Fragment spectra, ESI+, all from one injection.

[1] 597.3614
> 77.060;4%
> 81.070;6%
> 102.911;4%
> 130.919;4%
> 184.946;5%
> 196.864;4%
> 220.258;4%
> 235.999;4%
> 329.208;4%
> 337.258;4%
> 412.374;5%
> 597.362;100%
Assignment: No confident match or formula. Eluted at 659 s.

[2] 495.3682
> 69.070;6% C5H9+
> 81.069;10% C6H9+
> 83.085;12% C6H11+
> 93.069;5% C7H9+
> 95.085;11% C7H11+
> 97.101;25% C7H13+
> 107.085;11% C8H11+
> 121.101;6% C9H13+
> 125.096;34% C8H13O+
> 135.080;7% C9H11O+
> 135.116;6% C10H15+
> 203.127;20% C10H19O4+
> 237.221;6% C16H29O+
> 495.367;100% C29H51O6+ (precursor)
Assignment: Ion formula probably C29H51O6+. Estimated probability 0.62. Eluted at 662 s.

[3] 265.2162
> 55.054;14% C4H7+
> 67.054;73% C5H7+
> 69.070;14% C5H9+
> 79.054;15% C6H7+
> 81.070;100% C6H9+
> 93.070;28% C7H9+
> 95.085;89% C7H11+
> 107.085;20% C8H11+
> 109.101;72% C8H13+
> 121.101;20% C9H13+
> 123.117;29% C9H15+
> 135.117;23% C10H15+
> 149.096;15% C10H13O+
> 265.216;43% C17H29O2+ (precursor)
Assignment: Composition C17H29O2+; not identified further. Estimated probability 1.00. Eluted at 653 s.

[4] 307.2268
> 67.054;46% C5H7+
> 69.070;24% C5H9+
> 71.085;23% C5H11+
> 79.054;22% C6H7+
> 81.070;50% C6H9+
> 83.085;21% C6H11+
> 93.070;36% C7H9+
> 95.085;40% C7H11+
> 107.085;31% C8H11+
> 109.101;30% C8H13+
> 121.101;21% C9H13+
> 151.111;24% C10H15O+
> 165.127;28% C11H17O+
> 277.216;100% C18H29O2+ (loss of CH2O)
Assignment: Composition C19H31O3+; not identified further. Estimated probability 1.00. Eluted at 629 s.

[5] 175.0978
> 66.034;8% C4H4N+
> 83.060;17% C4H7N2+ (loss of C5H4N2)
> 92.037;15% C5H4N2+•
> 93.040;16%
> 93.044;28% C5H5N2+ (loss of C4H6N2)
> 95.060;4% C5H7N2+ (loss of C4H4N2)
> 107.048;4%
> 107.060;13% C6H7N2+ (loss of C3H4N2)
> 133.063;6% C7H7N3+•
> 134.066;16%
> 134.071;41% C7H8N3+ (loss of C2H3N)
> 135.079;27% C7H9N3+•
> 148.087;14% C8H10N3+ (loss of HCN)
> 175.097;100% C9H11N4+ (precursor)
Assignment: Composition C9H11N4+; not identified further. Estimated probability 0.99. Eluted at 679 s.

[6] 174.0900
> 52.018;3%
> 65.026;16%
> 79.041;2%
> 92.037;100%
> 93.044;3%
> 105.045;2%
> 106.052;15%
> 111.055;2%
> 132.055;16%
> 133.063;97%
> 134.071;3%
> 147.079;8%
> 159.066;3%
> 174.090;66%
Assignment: Unknown. Eluted at 679 s.

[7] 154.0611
> 58.029;46% C2H4NO+ (loss of C4H4N2O)
> 70.065;13% C4H8N+ (loss of C2N2O2)
> 71.060;34% C3H7N2+ (loss of C3HNO2)
> 72.044;13% C3H6NO+ (loss of C3H2N2O)
> 85.039;100% C3H5N2O+ (loss of C3H3NO)
> 95.060;17% C5H7N2+ (loss of CHNO2)
> 111.091;18%
> 112.050;29% C4H6N3O+ (loss of C2H2O)
> 112.087;52%
> 113.034;43% C4H5N2O2+ (loss of C2H3N)
> 113.082;14%
> 127.050;28% C5H7N2O2+ (loss of HCN)
> 136.087;19%
> 154.061;96% C6H8N3O2+ (precursor)
Assignment: Composition C6H8N3O2+; not identified further. Estimated probability 0.98. Eluted at 684 s.

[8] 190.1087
> 67.029;41% C3H3N2+
> 80.049;12% C5H6N+
> 81.044;5% C4H5N2+
> 91.029;12% C5H3N2+ (loss of C4H9N3)
> 107.060;7% C6H7N2+ (loss of C3H5N3)
> 108.055;17% C5H6N3+ (loss of C4H6N2)
> 108.063;5%
> 122.071;9% C6H8N3+ (loss of C3H4N2)
> 132.055;25% C7H6N3+ (loss of C2H6N2)
> 148.087;7% C8H10N3+ (loss of CH2N2)
> 149.023;7%
> 149.082;100% C7H9N4+ (loss of C2H3N)
> 173.082;22% C9H9N4+ (loss of NH3)
> 190.108;37% C9H12N5+ (precursor)
Assignment: Composition C9H12N5+; not identified further. Estimated probability 0.99. Eluted at 664 s.

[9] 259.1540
> 55.054;37% C4H7+
> 57.033;15% C3H5O+
> 67.054;12% C5H7+
> 79.054;10% C6H7+
> 83.085;23% C6H11+
> 97.101;75% C7H13+
> 107.085;25% C8H11+
> 125.096;100% C8H13O+
> 135.080;15% C9H11O+
> 153.091;11% C9H13O2+
> 171.101;10% C9H15O3+ (loss of C4H8O2)
> 189.112;34% C9H17O4+ (loss of C4H6O)
> 203.128;35% C10H19O4+ (loss of C3H4O)
> 259.154;47% C13H23O5+ (precursor)
Assignment: Composition C13H23O5+; not identified further. Estimated probability 1.00. Eluted at 687 s.

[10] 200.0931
> 56.049;8% C3H6N+
> 66.034;100% C4H4N+
> 77.013;5% C4HN2+
> 109.039;10%
> 118.040;72% C6H4N3+ (loss of C4H6N2)
> 120.055;3%
> 132.055;7% C7H6N3+ (loss of C3H4N2)
> 133.063;10% C7H7N3+•
> 136.050;58%
> 159.066;50% C8H7N4+ (loss of C2H3N)
> 160.074;22% C8H8N4+•
> 173.082;5% C9H9N4+ (loss of HCN)
> 177.077;3%
> 200.093;25% C10H10N5+ (precursor)
Assignment: Composition C10H10N5+; not identified further. Estimated probability 1.00. Eluted at 666 s.

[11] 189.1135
> 66.034;51% C4H4N+
> 67.029;4%
> 80.049;2%
> 90.021;2%
> 107.060;87% C6H7N2+ (loss of C4H6N2)
> 108.055;2%
> 108.068;3%
> 121.076;2%
> 134.071;2%
> 148.087;100% C8H10N3+ (loss of C2H3N)
> 149.094;3%
> 162.102;2%
> 172.074;3%
> 189.113;55% C10H13N4+ (precursor)
Assignment: Composition C10H13N4+; not identified further. Estimated probability 1.00. Eluted at 684 s.

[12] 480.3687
> 69.070;4%
> 83.085;5% C6H11+
> 95.085;4% C7H11+
> 97.101;14% C7H13+
> 107.085;18% C8H11+
> 121.101;4% C9H13+
> 124.112;8% C8H14N+
> 125.096;16% C8H13O+
> 135.080;10% C9H11O+
> 142.122;13% C8H16NO+
> 153.091;11% C9H13O2+
> 170.117;100% C9H16NO2+
> 188.128;7% C9H18NO3+
> 480.368;66% C28H50NO5+ (precursor)
Assignment: Composition C28H50NO5+; not identified further. Estimated probability 0.93. Eluted at 658 s.

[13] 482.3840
> 71.085;27% C5H11+
> 81.070;21% C6H9+
> 83.085;30% C6H11+
> 95.085;27% C7H11+
> 97.101;67% C7H13+
> 107.085;24% C8H11+
> 109.101;18% C8H13+
> 125.096;100% C8H13O+
> 170.117;61% C9H16NO2+
> 171.101;24% C9H15O3+
> 171.121;26%
> 189.112;86% C9H17O4+
> 227.128;34% C12H19O4+
> 239.237;17% C16H31O+
Assignment: Composition C28H52NO5+; not identified further. This ion alone may not settle the call. Estimated probability 0.95. Eluted at 686 s.

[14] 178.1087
> 59.060;15% C2H7N2+
> 68.049;24% C4H6N+
> 69.045;23% C3H5N2+
> 93.045;12% C5H5N2+ (loss of C3H7N3)
> 95.060;40% C5H7N2+ (loss of C3H5N3)
> 96.055;48% C4H6N3+ (loss of C4H6N2)
> 110.071;23% C5H8N3+ (loss of C3H4N2)
> 120.055;36% C6H6N3+ (loss of C2H6N2)
> 121.063;12% C6H7N3+•
> 124.087;12% C6H10N3+ (loss of C2H2N2)
> 136.087;14% C7H10N3+ (loss of CH2N2)
> 137.082;100% C6H9N4+ (loss of C2H3N)
> 161.082;90% C8H9N4+ (loss of NH3)
> 178.108;61% C8H12N5+ (precursor)
Assignment: Composition C8H12N5+; not identified further. Estimated probability 1.00. Eluted at 658 s.

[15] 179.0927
> 68.049;15% C4H6N+
> 69.044;8% C3H5N2+
> 81.044;5% C4H5N2+ (loss of C4H6N2O)
> 95.060;39% C5H7N2+ (loss of C3H4N2O)
> 96.055;8% C4H6N3+ (loss of C4H5NO)
> 97.039;4% C4H5N2O+ (loss of C4H6N2)
> 110.071;8% C5H8N3+ (loss of C3H3NO)
> 120.055;8% C6H6N3+ (loss of C2H5NO)
> 122.071;3%
> 137.082;100% C6H9N4+ (loss of C2H2O)
> 138.066;4% C6H8N3O+ (loss of C2H3N)
> 161.082;8% C8H9N4+ (loss of H2O)
> 162.085;3%
> 179.093;19% C8H11N4O+ (precursor)
Assignment: Composition C8H11N4O+; not identified further. Estimated probability 1.00. Eluted at 664 s.

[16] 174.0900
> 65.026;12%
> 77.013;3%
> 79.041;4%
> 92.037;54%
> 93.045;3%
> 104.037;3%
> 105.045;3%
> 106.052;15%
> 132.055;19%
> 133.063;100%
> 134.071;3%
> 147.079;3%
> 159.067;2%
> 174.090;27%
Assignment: Unknown. Eluted at 647 s.

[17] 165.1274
> 81.070;11% C6H9+ (loss of C5H8O)
> 83.060;14%
> 95.049;100% C6H7O+ (loss of C5H10)
> 95.085;7% C7H11+ (loss of C4H6O)
> 107.060;12%
> 107.085;10% C8H11+ (loss of C3H6O)
> 109.065;19% C7H9O+ (loss of C4H8)
> 119.085;7% C9H11+ (loss of C2H6O)
> 122.071;22%
> 123.079;15% C8H11O+ (loss of C3H6)
> 124.087;27%
> 147.117;9% C11H15+ (loss of H2O)
> 148.087;13%
> 165.127;69% C11H17O+ (precursor)
Assignment: Composition C11H17O+; not identified further. Estimated probability 1.00. Eluted at 632 s.

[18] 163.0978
> 66.034;9% C4H4N+ (loss of C4H7N3)
> 68.049;9% C4H6N+ (loss of C4H5N3)
> 81.044;14% C4H5N2+ (loss of C4H6N2)
> 83.060;23% C4H7N2+ (loss of C4H4N2)
> 95.049;21%
> 95.060;14% C5H7N2+ (loss of C3H4N2)
> 107.060;49% C6H7N2+ (loss of C2H4N2)
> 122.071;100% C6H8N3+ (loss of C2H3N)
> 123.066;6% C5H7N4+ (loss of C3H4)
> 123.079;33% C6H9N3+•
> 124.074;9%
> 124.087;68% C6H10N3+ (loss of C2HN)
> 138.103;5%
> 148.087;29%
Assignment: Composition C8H11N4+; not identified further. Estimated probability 0.95. Eluted at 657 s.

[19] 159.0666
> 56.049;10%
> 66.034;100% C4H4N+ (loss of C4H3N3)
> 67.029;12% C3H3N2+ (loss of C5H4N2)
> 77.013;19% C4HN2+ (loss of C4H6N2)
> 91.029;5% C5H3N2+ (loss of C3H4N2)
> 105.045;2%
> 107.060;2%
> 109.039;3%
> 117.070;2%
> 118.040;30% C6H4N3+ (loss of C2H3N)
> 131.085;4%
> 132.055;8% C7H6N3+ (loss of HCN)
> 136.050;27%
> 159.066;44% C8H7N4+ (precursor)
Assignment: Composition C8H7N4+; not identified further. Estimated probability 0.94. Eluted at 668 s.

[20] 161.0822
> 52.018;6% C3H2N+
> 54.034;8% C3H4N+
> 66.034;7% C4H4N+ (loss of C4H5N3)
> 67.029;9% C3H3N2+ (loss of C5H6N2)
> 68.049;11% C4H6N+ (loss of C4H3N3)
> 79.029;29% C4H3N2+ (loss of C4H6N2)
> 93.045;34% C5H5N2+ (loss of C3H4N2)
> 96.044;6%
> 105.070;8%
> 120.055;96% C6H6N3+ (loss of C2H3N)
> 121.063;83% C6H7N3+•
> 134.071;17% C7H8N3+ (loss of HCN)
> 138.066;11%
> 161.082;100% C8H9N4+ (precursor)
Assignment: Composition C8H9N4+; not identified further. Estimated probability 1.00. Eluted at 648 s.

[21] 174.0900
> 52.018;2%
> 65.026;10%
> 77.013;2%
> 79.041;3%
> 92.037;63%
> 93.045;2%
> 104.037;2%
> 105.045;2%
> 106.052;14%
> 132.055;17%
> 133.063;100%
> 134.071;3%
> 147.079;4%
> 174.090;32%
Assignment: Unassigned. Eluted at 654 s.

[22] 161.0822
> 52.018;6% C3H2N+
> 54.034;7% C3H4N+
> 66.034;8% C4H4N+ (loss of C4H5N3)
> 67.029;8% C3H3N2+ (loss of C5H6N2)
> 68.049;14% C4H6N+ (loss of C4H3N3)
> 79.029;46% C4H3N2+ (loss of C4H6N2)
> 93.044;37% C5H5N2+ (loss of C3H4N2)
> 96.044;7%
> 119.060;7% C7H7N2+ (loss of CH2N2)
> 120.055;96% C6H6N3+ (loss of C2H3N)
> 121.063;69% C6H7N3+•
> 134.071;18% C7H8N3+ (loss of HCN)
> 138.066;10%
> 161.082;100% C8H9N4+ (precursor)
Assignment: Composition C8H9N4+; not identified further. Estimated probability 1.00. Eluted at 685 s.

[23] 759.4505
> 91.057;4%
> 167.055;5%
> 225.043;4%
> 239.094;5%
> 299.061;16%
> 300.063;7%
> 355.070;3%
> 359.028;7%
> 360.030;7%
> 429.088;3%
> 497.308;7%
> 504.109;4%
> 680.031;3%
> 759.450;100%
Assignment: No confident match or formula. Eluted at 639 s.

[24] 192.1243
> 68.049;39% C4H6N+
> 82.052;40%
> 96.068;25%
> 108.055;51% C5H6N3+ (loss of C4H8N2)
> 110.071;40% C5H8N3+ (loss of C4H6N2)
> 122.071;29% C6H8N3+ (loss of C3H6N2)
> 123.079;28% C6H9N3+•
> 125.082;49% C5H9N4+ (loss of C4H5N)
> 134.071;41% C7H8N3+ (loss of C2H6N2)
> 149.082;97% C7H9N4+ (loss of C2H5N)
> 150.066;26%
> 151.098;51% C7H11N4+ (loss of C2H3N)
> 175.097;49% C9H11N4+ (loss of NH3)
> 192.124;100% C9H14N5+ (precursor)
Assignment: Composition C9H14N5+; not identified further. Estimated probability 1.00. Eluted at 664 s.

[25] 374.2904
> 67.054;4%
> 81.070;9% C6H9+
> 95.085;8% C7H11+
> 109.101;5% C8H13+
> 123.117;4% C9H15+
> 137.132;6% C10H17+
> 139.075;5% C8H11O2+
> 181.122;6% C11H17O2+
> 229.195;6% C17H25+
> 247.205;13% C17H27O+
> 279.232;100% C18H31O2+ (loss of C2H9NO3)
> 293.211;9% C18H29O3+ (loss of C2H11NO2)
> 307.226;5% C19H31O3+ (loss of CH9NO2)
> 325.237;10% C19H33O4+ (loss of CH7NO)
Assignment: Composition C20H40NO5+; not identified further. Estimated probability 1.00. Eluted at 631 s.

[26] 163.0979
> 54.034;3%
> 66.034;6% C4H4N+ (loss of C4H7N3)
> 68.049;7% C4H6N+ (loss of C4H5N3)
> 81.044;10% C4H5N2+ (loss of C4H6N2)
> 83.060;13% C4H7N2+ (loss of C4H4N2)
> 95.049;8%
> 95.060;12% C5H7N2+ (loss of C3H4N2)
> 107.060;31% C6H7N2+ (loss of C2H4N2)
> 122.071;100% C6H8N3+ (loss of C2H3N)
> 123.079;13% C6H9N3+•
> 124.074;6%
> 124.087;43% C6H10N3+ (loss of C2HN)
> 138.102;5%
> 148.087;20%
Assignment: Composition C8H11N4+; not identified further. Estimated probability 0.95. Eluted at 682 s.

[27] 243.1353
> 68.049;2%
> 81.070;2%
> 95.085;3%
> 105.070;2%
> 120.055;7% C6H6N3+
> 121.063;2%
> 123.080;8%
> 134.071;2%
> 151.075;2%
> 161.082;100% C8H9N4+ (loss of C4H6N2)
> 179.092;26%
> 202.108;74% C10H12N5+ (loss of C2H3N)
> 220.119;39%
> 243.135;8% C12H15N6+ (precursor)
Assignment: Composition C12H15N6+; not identified further. This ion alone may not settle the call. Estimated probability 0.97. Eluted at 688 s.

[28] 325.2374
> 67.054;53% C5H7+
> 69.070;43% C5H9+
> 81.070;70% C6H9+
> 93.070;34% C7H9+
> 95.085;68% C7H11+
> 107.085;31% C8H11+
> 109.101;42% C8H13+
> 121.101;34% C9H13+
> 125.096;76% C8H13O+
> 133.101;32% C10H13+
> 151.111;44% C10H15O+
> 247.205;45%
> 275.200;75% C18H27O2+ (loss of CH6O2)
> 293.211;100% C18H29O3+ (loss of CH4O)
Assignment: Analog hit: FA 18:2;O3 | [M+H-H2O]+ | delta +14.0157 | +CH2. That gives C19H33O4+. The formula is firmer than the structure. Eluted at 637 s.

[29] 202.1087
> 54.034;3%
> 68.049;5% C4H6N+
> 79.029;11% C4H3N2+
> 93.045;14% C5H5N2+
> 95.060;4%
> 119.060;4%
> 120.055;31% C6H6N3+ (loss of C4H6N2)
> 121.063;8%
> 132.056;3%
> 134.071;7% C7H8N3+ (loss of C3H4N2)
> 161.082;100% C8H9N4+ (loss of C2H3N)
> 162.090;4%
> 179.093;26%
> 202.109;34% C10H12N5+ (precursor)
Assignment: Composition C10H12N5+; not identified further. Estimated probability 0.99. Eluted at 663 s.

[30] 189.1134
> 66.034;52% C4H4N+
> 67.029;4%
> 80.049;3%
> 91.054;7% C7H7+ (loss of C3H6N4)
> 105.070;4% C8H9+ (loss of C2H4N4)
> 107.060;80% C6H7N2+ (loss of C4H6N2)
> 119.085;3%
> 121.076;3%
> 133.101;3%
> 147.080;3%
> 148.087;100% C8H10N3+ (loss of C2H3N)
> 149.095;3%
> 162.102;3%
> 189.113;57% C10H13N4+ (precursor)
Assignment: Composition C10H13N4+; not identified further. Estimated probability 1.00. Eluted at 657 s.

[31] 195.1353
> 68.049;4% C4H6N+
> 71.060;58% C3H7N2+
> 84.055;4% C3H6N3+
> 95.060;8% C5H7N2+
> 96.055;9% C4H6N3+ (loss of C4H9N3)
> 110.071;6% C5H8N3+ (loss of C3H7N3)
> 113.082;69% C4H9N4+ (loss of C4H6N2)
> 137.082;43% C6H9N4+ (loss of C2H6N2)
> 153.077;4%
> 154.061;4%
> 154.108;100% C6H12N5+ (loss of C2H3N)
> 161.082;48%
> 178.108;68% C8H12N5+ (loss of NH3)
> 195.135;26% C8H15N6+ (precursor)
Assignment: Composition C8H15N6+; not identified further. Estimated probability 0.99. Eluted at 675 s.

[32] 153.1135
> 54.034;27% C3H4N+ (loss of C4H9N3)
> 68.049;13% C4H6N+ (loss of C3H7N3)
> 70.065;22% C4H8N+ (loss of C3H5N3)
> 71.060;17% C3H7N2+ (loss of C4H6N2)
> 85.076;12% C4H9N2+ (loss of C3H4N2)
> 95.060;47% C5H7N2+ (loss of C2H6N2)
> 109.076;11% C6H9N2+ (loss of CH4N2)
> 110.071;100% C5H8N3+ (loss of C2H5N)
> 111.079;83%
> 111.091;15% C6H11N2+ (loss of CH2N2)
> 112.050;8%
> 112.087;77% C5H10N3+ (loss of C2H3N)
> 136.087;67% C7H10N3+ (loss of NH3)
> 153.113;60% C7H13N4+ (precursor)
Assignment: Composition C7H13N4+; not identified further. Estimated probability 0.98. Eluted at 671 s.

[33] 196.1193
> 55.054;3%
> 71.060;21% C3H7N2+
> 72.044;5% C3H6NO+
> 95.060;5% C5H7N2+
> 96.055;6% C4H6N3+
> 97.063;2%
> 113.082;100% C4H9N4+ (loss of C4H5NO)
> 137.082;42% C6H9N4+ (loss of C2H5NO)
> 154.109;5% C6H12N5+ (loss of C2H2O)
> 155.093;47% C6H11N4O+ (loss of C2H3N)
> 161.082;12% C8H9N4+ (loss of H2O + NH3)
> 178.109;6% C8H12N5+ (loss of H2O)
> 179.092;34% C8H11N4O+ (loss of NH3)
> 196.119;27% C8H14N5O+ (precursor)
Assignment: Composition C8H14N5O+; not identified further. Estimated probability 0.99. Eluted at 649 s.

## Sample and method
Mass spectrometer: Orbitrap Fusion Lumos
Study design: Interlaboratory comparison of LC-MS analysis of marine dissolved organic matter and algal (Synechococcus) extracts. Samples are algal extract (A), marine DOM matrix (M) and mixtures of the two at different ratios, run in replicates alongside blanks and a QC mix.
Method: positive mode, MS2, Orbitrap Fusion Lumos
Material: algal extract
Title: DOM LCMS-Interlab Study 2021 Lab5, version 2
